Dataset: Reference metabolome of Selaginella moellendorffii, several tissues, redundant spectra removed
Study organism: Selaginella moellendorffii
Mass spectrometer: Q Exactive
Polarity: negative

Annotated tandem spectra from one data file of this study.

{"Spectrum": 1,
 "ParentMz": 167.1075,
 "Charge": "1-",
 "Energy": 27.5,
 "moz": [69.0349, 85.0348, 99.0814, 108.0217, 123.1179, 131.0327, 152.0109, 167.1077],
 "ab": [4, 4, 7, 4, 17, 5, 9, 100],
 "assignment": ["C4H5O- loss of C6H10O", "", "C6H11O- loss of C4H4O", "", "C9H15- loss of CO2", "", "", "C10H15O2- (precursor)"]}
Composition C10H15O2-; not identified further. (p = 0.99)

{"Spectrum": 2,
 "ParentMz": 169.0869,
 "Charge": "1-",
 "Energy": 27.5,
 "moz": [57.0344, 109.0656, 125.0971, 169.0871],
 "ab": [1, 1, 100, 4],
 "assignment": ["", "", "C8H13O- loss of CO2", "C9H13O3- (precursor)"]}
Composition C9H13O3-; not identified further. (p = 1.00)

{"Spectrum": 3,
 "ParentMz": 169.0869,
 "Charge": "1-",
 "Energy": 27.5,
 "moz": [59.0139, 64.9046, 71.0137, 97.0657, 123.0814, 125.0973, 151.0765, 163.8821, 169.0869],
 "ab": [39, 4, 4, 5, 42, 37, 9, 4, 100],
 "assignment": ["C2H3O2- loss of C7H10O", "", "C3H3O2- loss of C6H10O", "C6H9O- loss of C3H4O2", "C8H11O- loss of CH2O2", "C8H13O- loss of CO2", "C9H11O2- loss of H2O", "", "C9H13O3- (precursor)"]}
Ion formula probably C9H13O3-. (p = 0.79)
